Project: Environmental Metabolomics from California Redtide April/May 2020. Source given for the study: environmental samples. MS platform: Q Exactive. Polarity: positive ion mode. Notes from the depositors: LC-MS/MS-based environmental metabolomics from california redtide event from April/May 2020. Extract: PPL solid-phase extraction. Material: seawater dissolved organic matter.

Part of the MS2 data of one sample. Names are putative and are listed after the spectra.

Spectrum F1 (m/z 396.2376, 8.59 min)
109.0651 / 14% C7H9O+
119.0857 / 18% C9H11+
135.1168 / 14% C10H15+
137.0960 / 23% C9H13O+
149.0597 / 90% C9H9O2+
157.1011 / 15% C12H13+
163.0753 / 15% C10H11O2+
183.1167 / 14% C14H15+
191.0702 / 55% C11H11O3+
203.1065 / 28% C13H15O2+
221.1167 / 28% C13H17O3+
223.0956 / 23%
223.1479 / 26%
227.1069 / 26%
231.1015 / 15%
245.1171 / 18%
255.1013 / 33%
263.1277 / 28% C15H19O4+
265.1587 / 47% C19H21O+
269.1534 / 32% C18H21O2+
271.1326 / 13%
273.1120 / 47%
283.1689 / 16% C19H23O2+
287.1277 / 38%
287.1637 / 15% C18H23O3+
293.1533 / 100% C20H21O2+
295.1537 / 36% C16H23O5+
297.1846 / 15% C20H25O2+ (loss of CH9NO4)
305.1381 / 23%
311.1639 / 62% C20H23O3+ (loss of CH11NO3)
323.1488 / 21% C17H23O6+ (loss of C4H11N)
325.1796 / 55% C21H25O3+ (loss of H9NO3)
329.1745 / 39% C20H25O4+ (loss of CH9NO2)
343.1902 / 33% C21H27O4+ (loss of 2 H2O + NH3)
361.2008 / 88% C21H29O5+ (loss of H2O + NH3)
379.2115 / 60% C21H31O6+ (loss of NH3)
Spectrum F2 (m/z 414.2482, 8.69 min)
109.0651 / 3%
121.1014 / 3%
123.0806 / 5%
125.0598 / 13% C7H9O2+
129.0547 / 5% C6H9O3+
149.0597 / 5% C9H9O2+
157.1010 / 3%
163.1116 / 21% C11H15O+
181.1222 / 100% C11H17O2+
231.1015 / 4%
269.1534 / 7% C18H21O2+
287.1638 / 13% C18H23O3+
305.1743 / 3%
307.1535 / 4%
315.1585 / 5%
319.1894 / 4%
329.1745 / 3%
333.1692 / 4% C19H25O5+ (loss of C2H11NO2)
347.1850 / 13% C20H27O5+ (loss of CH9NO2)
365.1961 / 8% C20H29O6+ (loss of CH7NO)
Spectrum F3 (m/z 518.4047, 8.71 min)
81.0705 / 14% C6H9+
83.0862 / 6% C6H11+
92.0711 / 100% C3H10NO2+
93.0704 / 7% C7H9+
95.0860 / 20% C7H11+
97.0653 / 3%
97.1016 / 4% C7H13+
99.0809 / 7% C6H11O+
105.0702 / 5% C8H9+
107.0859 / 11% C8H11+
109.1015 / 16% C8H13+
116.0709 / 8% C5H10NO2+
119.0857 / 8% C9H11+
121.1014 / 12%
123.1170 / 11% C9H15+
133.1013 / 7%
135.1169 / 10% C10H15+
137.0961 / 4%
137.1326 / 5% C10H17+
145.1012 / 4%
147.1168 / 7% C11H15+
149.1324 / 8% C11H17+
159.1169 / 5% C12H15+
161.1323 / 5% C12H17+
163.1481 / 5% C12H19+
175.1482 / 4%
188.1282 / 5% C9H18NO3+
228.1592 / 5% C12H22NO3+
254.1750 / 5% C14H24NO3+
420.3472 / 18% C26H46NO3+ (loss of C2H10O4)
438.3580 / 15% C26H48NO4+ (loss of C2H8O3)
446.3628 / 30% C28H48NO3+ (loss of H8O4)
464.3734 / 56% C28H50NO4+ (loss of 3 H2O)
482.3840 / 45% C28H52NO5+ (loss of 2 H2O)
500.3950 / 9% C28H54NO6+ (loss of H2O)
518.4086 / 5% precursor
Spectrum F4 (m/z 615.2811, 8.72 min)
187.0865 / 7% C11H11N2O+
202.1101 / 5%
212.0943 / 5%
213.1024 / 12% C13H13N2O+
213.1382 / 8% C14H17N2+
226.1096 / 13% C14H14N2O+•
227.1537 / 4%
229.0971 / 4% C13H13N2O2+
237.1023 / 3%
241.1335 / 62% C15H17N2O+
242.1047 / 6%
253.1335 / 6% C16H17N2O+
255.1128 / 25% C15H15N2O2+
255.1490 / 46% C16H19N2O+
265.1334 / 6% C17H17N2O+
267.1492 / 3%
269.1285 / 4% C16H17N2O2+
280.1442 / 4% C17H18N3O+
281.1644 / 5% C18H21N2O+
282.1732 / 5%
287.1389 / 100% C16H19N2O3+
289.1541 / 17% C16H21N2O3+
311.1390 / 7% C18H19N2O3+
313.1544 / 5% C18H21N2O3+
317.1497 / 8% C17H21N2O4+
329.1494 / 78% C18H21N2O4+
331.1650 / 22% C18H23N2O4+
373.1388 / 4% C19H21N2O6+
500.2415 / 4%
512.2543 / 5% C31H34N3O4+
529.2811 / 87% C31H37N4O4+ (loss of C3H2O3)
541.2449 / 4%
553.2811 / 5% C33H37N4O4+ (loss of CH2O3)
571.2915 / 93% C33H39N4O5+ (loss of CO2)
573.2709 / 5% C32H37N4O6+ (loss of C2H2O)
615.2803 / 26% precursor
Spectrum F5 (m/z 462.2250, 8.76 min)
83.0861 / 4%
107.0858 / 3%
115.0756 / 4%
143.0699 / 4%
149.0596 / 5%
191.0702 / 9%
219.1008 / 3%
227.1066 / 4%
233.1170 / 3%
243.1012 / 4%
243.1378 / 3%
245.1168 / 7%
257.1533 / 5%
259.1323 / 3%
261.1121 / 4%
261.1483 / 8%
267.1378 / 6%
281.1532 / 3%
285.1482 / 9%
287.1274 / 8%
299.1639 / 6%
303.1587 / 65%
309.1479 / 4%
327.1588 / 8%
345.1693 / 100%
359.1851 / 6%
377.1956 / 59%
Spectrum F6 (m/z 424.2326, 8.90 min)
115.0756 / 13% C6H11O2+
143.0703 / 22% C7H11O3+
189.0910 / 4%
193.0495 / 100% C10H9O4+
249.1119 / 8% C14H17O4+
283.1326 / 6%
297.1482 / 4%
315.1586 / 3%
325.1431 / 7% C20H21O4+ (loss of C2H13NO3)
343.1538 / 4% C20H23O5+ (loss of C2H11NO2)
347.1850 / 4% C20H27O5+ (loss of C2H7NO2)
357.1695 / 7% C21H25O5+ (loss of CH9NO2)
375.1804 / 5% C21H27O6+ (loss of CH7NO)
407.2062 / 4% C22H31O7+ (loss of NH3)
Spectrum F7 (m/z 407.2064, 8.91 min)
83.0497 / 3%
109.0652 / 4%
115.0756 / 21% C6H11O2+
123.0806 / 5%
131.0857 / 3%
135.0805 / 3%
143.0702 / 21% C7H11O3+
149.0960 / 3%
167.0703 / 3%
189.0909 / 6% C12H13O2+
193.0495 / 100% C10H9O4+
231.1017 / 3%
249.1119 / 6% C14H17O4+
283.1327 / 7%
297.1484 / 4%
315.1584 / 3%
325.1435 / 6% C20H21O4+ (loss of C2H10O3)
343.1534 / 3%
347.1839 / 3%
357.1695 / 5% C21H25O5+ (loss of CH6O2)
375.1805 / 3%
407.2032 / 12% precursor
Spectrum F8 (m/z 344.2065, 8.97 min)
89.0603 / 4% C4H9O2+
99.0809 / 7% C6H11O+
109.0652 / 4%
127.0755 / 14% C7H11O2+
129.0547 / 5% C6H9O3+
133.0860 / 3%
169.0860 / 12% C9H13O3+
187.0965 / 100% C9H15O4+
295.1543 / 7% C16H23O5+ (loss of CH7NO)
Spectrum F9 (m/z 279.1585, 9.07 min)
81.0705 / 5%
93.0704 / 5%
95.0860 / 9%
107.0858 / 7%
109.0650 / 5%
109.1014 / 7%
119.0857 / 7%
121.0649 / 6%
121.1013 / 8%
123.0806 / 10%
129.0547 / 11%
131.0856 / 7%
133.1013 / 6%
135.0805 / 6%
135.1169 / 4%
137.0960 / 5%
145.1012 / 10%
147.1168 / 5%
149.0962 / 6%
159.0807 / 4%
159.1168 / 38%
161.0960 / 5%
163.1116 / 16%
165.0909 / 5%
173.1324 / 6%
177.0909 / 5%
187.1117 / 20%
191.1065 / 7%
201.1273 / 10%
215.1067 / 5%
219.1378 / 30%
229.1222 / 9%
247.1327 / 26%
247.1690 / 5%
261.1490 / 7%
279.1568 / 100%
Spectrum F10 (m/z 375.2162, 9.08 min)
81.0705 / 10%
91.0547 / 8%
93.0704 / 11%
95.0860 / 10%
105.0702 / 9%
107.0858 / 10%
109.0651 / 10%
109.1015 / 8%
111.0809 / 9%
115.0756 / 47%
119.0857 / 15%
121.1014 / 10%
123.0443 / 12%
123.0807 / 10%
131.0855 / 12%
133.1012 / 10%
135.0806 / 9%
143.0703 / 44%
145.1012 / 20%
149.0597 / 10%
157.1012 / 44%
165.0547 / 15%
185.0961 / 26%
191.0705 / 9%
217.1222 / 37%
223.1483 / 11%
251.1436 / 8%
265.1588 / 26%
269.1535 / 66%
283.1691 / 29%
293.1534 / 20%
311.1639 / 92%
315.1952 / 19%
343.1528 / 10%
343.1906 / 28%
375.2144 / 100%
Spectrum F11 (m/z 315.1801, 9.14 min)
81.0705 / 19% C6H9+
93.0704 / 22% C7H9+
95.0496 / 45% C6H7O+
95.0860 / 32% C7H11+
103.0394 / 32% C4H7O3+
105.0702 / 20% C8H9+
107.0858 / 42% C8H11+
109.0651 / 18% C7H9O+
109.1015 / 51% C8H13+
113.0600 / 18% C6H9O2+
117.0549 / 43% C5H9O3+
119.0857 / 28% C9H11+
121.1014 / 48%
123.0806 / 19%
133.1012 / 17%
135.0805 / 49% C9H11O+
135.1169 / 62% C10H15+
137.0961 / 29% C9H13O+
145.1012 / 27% C11H13+
149.0961 / 29% C10H13O+
153.1274 / 34% C10H17O+
157.1013 / 19% C12H13+
159.1168 / 29% C12H15+
163.1117 / 100% C11H15O+
167.1066 / 17% C10H15O2+
177.1276 / 17% C12H17O+
181.1223 / 62% C11H17O2+
191.1066 / 50%
195.1380 / 19% C12H19O2+
205.1220 / 24% C13H17O2+
213.1482 / 61% C12H21O3+
223.1322 / 45%
237.1846 / 26% C15H25O2+ (loss of CH2O4)
247.1694 / 19%
265.1435 / 18% C15H21O4+ (loss of CH6O2)
297.1683 / 46%
Spectrum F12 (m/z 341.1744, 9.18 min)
81.0704 / 5% C6H9+
95.0496 / 30% C6H7O+
95.0860 / 8% C7H11+
107.0858 / 6% C8H11+
109.0651 / 5% C7H9O+
109.1015 / 11% C8H13+
115.0756 / 7% C6H11O2+
119.0857 / 10% C9H11+
121.1014 / 6%
123.0442 / 81% C7H7O2+
123.0804 / 6%
137.0961 / 9% C9H13O+
143.0703 / 5% C7H11O3+
143.0855 / 5% C11H11+
145.1011 / 7% C11H13+
149.1324 / 6% C11H17+
151.1118 / 5% C10H15O+
151.1480 / 4% C11H19+
157.1010 / 6% C12H13+
177.1274 / 6% C12H17O+
197.0961 / 5% C14H13O+
221.1329 / 9% C17H17+
225.0912 / 5% C15H13O2+
235.1490 / 5% C18H19+
235.2053 / 5%
239.1429 / 8% C17H19O+
263.1426 / 7% C19H19O+ (loss of C2H6O3)
267.0605 / 5%
267.1378 / 100% C18H19O2+ (loss of C3H6O2)
269.1894 / 5% C19H25O+ (loss of C2O3)
277.2160 / 5%
281.1533 / 17% C19H21O2+ (loss of C2H4O2)
287.2004 / 9%
305.2108 / 8%
309.1476 / 15%
341.1740 / 8% precursor
Spectrum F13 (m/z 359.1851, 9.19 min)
81.0705 / 10% C6H9+
93.0704 / 10% C7H9+
95.0496 / 12% C6H7O+
95.0860 / 15% C7H11+
107.0859 / 13% C8H11+
109.1015 / 15% C8H13+
115.0756 / 13% C6H11O2+
119.0858 / 13% C9H11+
121.1014 / 13%
123.0442 / 17% C7H7O2+
137.0962 / 11% C9H13O+
143.0702 / 9% C7H11O3+
145.1011 / 10% C11H13+
149.0597 / 13% C9H9O2+
161.0597 / 11% C10H9O2+
161.0959 / 10% C11H13O+
173.0961 / 12% C12H13O+
187.1117 / 10% C13H15O+
189.0546 / 34% C11H9O3+
201.0909 / 13% C13H13O2+
215.1067 / 17% C14H15O2+
225.0913 / 13% C15H13O2+
226.2165 / 24%
229.0858 / 100% C14H13O3+
239.1436 / 10% C17H19O+
243.1014 / 43% C15H15O3+
253.0854 / 10%
267.1379 / 29% C18H19O2+ (loss of C3H8O3)
271.0963 / 27% C16H15O4+ (loss of C5H12O)
281.1536 / 19% C19H21O2+ (loss of C2H6O3)
285.1483 / 67% C18H21O3+ (loss of C3H6O2)
299.1644 / 24% C19H23O3+ (loss of C2H4O2)
303.1225 / 19% C17H19O5+ (loss of C4H8)
309.1480 / 18% C20H21O3+ (loss of CH6O2)
327.1585 / 48% C20H23O4+ (loss of CH4O)
359.1841 / 50% precursor
Spectrum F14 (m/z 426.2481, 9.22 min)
95.0495 / 15% C6H7O+
107.0859 / 14% C8H11+
109.0651 / 14% C7H9O+
115.0756 / 17% C6H11O2+
119.0857 / 12% C9H11+
121.1013 / 12%
123.0806 / 14%
133.1012 / 11%
143.0703 / 29% C7H11O3+
149.0597 / 17% C9H9O2+
181.1221 / 15% C11H17O2+
189.0544 / 18% C11H9O3+
217.1220 / 12% C14H17O2+
227.1070 / 12% C15H15O2+
229.0858 / 62% C14H13O3+
241.1223 / 12%
243.1380 / 16%
245.1170 / 22%
257.1535 / 15%
259.1326 / 28%
267.1378 / 35%
271.0963 / 12%
281.1533 / 15% C19H21O2+
285.1482 / 62%
287.1276 / 75%
299.1632 / 26%
303.1225 / 24%
303.1588 / 47%
309.1476 / 18%
317.1739 / 28%
319.1537 / 13%
327.1588 / 32% C20H23O4+ (loss of C2H13NO3)
341.1746 / 14% C21H25O4+ (loss of CH11NO3)
345.1693 / 100% C20H25O5+ (loss of C2H11NO2)
359.1850 / 44% C21H27O5+ (loss of CH9NO2)
377.1960 / 80% C21H29O6+ (loss of CH7NO)
Spectrum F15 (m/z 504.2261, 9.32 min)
149.0832 / 4%
162.0910 / 4%
290.2112 / 42% C18H28NO2+
304.2269 / 46% C19H30NO2+
308.2217 / 12% C18H30NO3+
312.2319 / 4%
322.2375 / 7% C19H32NO3+
330.2424 / 21% C21H32NO2+
332.2219 / 7% C20H30NO3+
356.2218 / 52% C22H30NO3+
370.2377 / 8%
374.2325 / 15% C22H32NO4+
388.2481 / 70%
392.2432 / 3%
406.2587 / 100% C23H36NO5+ (loss of H2O4S)
424.2690 / 5% C23H38NO6+ (loss of SO3)
486.2154 / 43% C23H36NO8S+ (loss of H2O)
504.2256 / 68% precursor
Spectrum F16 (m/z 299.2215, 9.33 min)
81.0705 / 54% C6H9+
83.0861 / 38% C6H11+
85.0653 / 22% C5H9O+
93.0704 / 29% C7H9+
95.0860 / 95% C7H11+
97.0652 / 23% C6H9O+
97.1015 / 32% C7H13+
105.0702 / 22% C8H9+
107.0858 / 66% C8H11+
109.0651 / 18% C7H9O+
109.1014 / 100% C8H13+
111.0807 / 19% C7H11O+
113.0599 / 20% C6H9O2+
119.0857 / 34% C9H11+
121.1013 / 61%
123.0806 / 34%
123.1170 / 47% C9H15+
125.0962 / 23% C8H13O+
133.1012 / 36%
135.1169 / 45% C10H15+
137.0963 / 21% C9H13O+
137.1325 / 49% C10H17+
145.1012 / 20% C11H13+
147.1169 / 27% C11H15+
161.1324 / 32% C12H17+
175.1479 / 19%
177.1637 / 30% C13H21+
189.1279 / 23%
217.1950 / 50% C16H25+ (loss of CH6O4)
221.1532 / 22% C14H21O2+ (loss of C3H10O2)
235.2056 / 20% C16H27O+ (loss of CH2O2 + H2O)
241.1421 / 20%
249.1485 / 24%
253.2161 / 26% C16H29O2+ (loss of CH2O2)
263.2008 / 25% C17H27O2+ (loss of 2 H2O)
281.2123 / 20% C17H29O3+ (loss of H2O)
Spectrum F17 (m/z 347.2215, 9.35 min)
81.0705 / 38% C6H9+
91.0547 / 28% C7H7+
93.0704 / 51% C7H9+
95.0495 / 43% C6H7O+
95.0860 / 52% C7H11+
97.0652 / 31% C6H9O+
105.0702 / 39% C8H9+
107.0859 / 54% C8H11+
109.0651 / 41% C7H9O+
109.1015 / 37% C8H13+
111.0807 / 25% C7H11O+
119.0857 / 72% C9H11+
121.1014 / 41%
123.0806 / 36%
131.0856 / 32% C10H11+
133.1012 / 53%
135.0804 / 29% C9H11O+
137.0962 / 25% C9H13O+
145.1011 / 55% C11H13+
147.1168 / 28% C11H15+
149.0961 / 27% C10H13O+
157.1011 / 56% C12H13+
159.1168 / 54% C12H15+
161.0960 / 45% C11H13O+
171.1167 / 28% C13H15+
173.1325 / 34% C13H17+
185.0961 / 29% C13H13O+
187.1117 / 33% C13H15O+
197.1324 / 29% C15H17+
203.1066 / 46% C13H15O2+
269.1536 / 28% C18H21O2+ (loss of C3H10O2)
297.1850 / 27% C20H25O2+ (loss of CH6O2)
311.1639 / 30%
329.1743 / 28%
329.2115 / 27% C21H29O3+ (loss of H2O)
347.2212 / 100% precursor
Spectrum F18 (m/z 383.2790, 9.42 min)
79.0548 / 47% C6H7+
81.0705 / 100% C6H9+
83.0861 / 11% C6H11+
85.0653 / 11% C5H9O+
91.0547 / 29% C7H7+
93.0703 / 62% C7H9+
95.0860 / 81% C7H11+
97.0652 / 14% C6H9O+
99.0809 / 15% C6H11O+
105.0702 / 38% C8H9+
107.0858 / 52% C8H11+
109.0651 / 12% C7H9O+
109.1014 / 30% C8H13+
111.0807 / 10% C7H11O+
117.0701 / 11% C9H9+
119.0857 / 34% C9H11+
121.1013 / 43%
123.0806 / 18%
123.1169 / 12% C9H15+
131.0856 / 34% C10H11+
133.1012 / 32%
135.1168 / 29% C10H15+
143.0854 / 11%
145.1011 / 35% C11H13+
147.1167 / 24% C11H15+
149.1324 / 44% C11H17+
157.1010 / 12%
159.1168 / 21% C12H15+
161.1324 / 15% C12H17+
163.1479 / 10% C12H19+
171.1167 / 15%
173.1324 / 17% C13H17+
175.1480 / 15% C13H19+
185.1324 / 14%
187.1481 / 17% C14H19+
199.1480 / 11%

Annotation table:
F1 (396.2376): Likely formula C21H30O6 ([M+NH4]+, ion C21H34NO6+).
F2 (414.2482): Likely formula C21H32O7 ([M+NH4]+, ion C21H36NO7+). (p = 0.94)
F3 (518.4047): Likely formula C28H55NO7 ([M+H]+, ion C28H56NO7+).
F4 (615.2811): Likely formula C34H38N4O7 ([M+H]+, ion C34H39N4O7+). Class: Tetrapyrroles and derivatives. (p = 0.97)
F5 (462.2250): Not annotated.
F6 (424.2326): Likely formula C22H30O7 ([M+NH4]+, ion C22H34NO7+).
F7 (407.2064): Likely formula C22H30O7 ([M+H]+, ion C22H31O7+).
F8 (344.2065): Composition C17H30NO6+; not identified further.
F9 (279.1585): No annotation.
F10 (375.2162): Unknown.
F11 (315.1801): Likely formula C16H26O6 ([M+H]+, ion C16H27O6+).
F12 (341.1744): Composition C21H25O4+; not identified further.
F13 (359.1851): Composition C21H27O5+; not identified further.
F14 (426.2481): Likely formula C22H32O7 ([M+NH4]+, ion C22H36NO7+).
F15 (504.2261): Composition C23H38NO9S+; not identified further.
F16 (299.2215): Likely formula C17H30O4 ([M+H]+, ion C17H31O4+).
F17 (347.2215): Likely formula C21H30O4 ([M+H]+, ion C21H31O4+). (p = 0.82)
F18 (383.2790): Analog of MG 18:3; mass difference +30.0106, +CH2O. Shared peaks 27, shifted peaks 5. So [M+H]+ of C22H38O5. The formula is firmer than the structure.
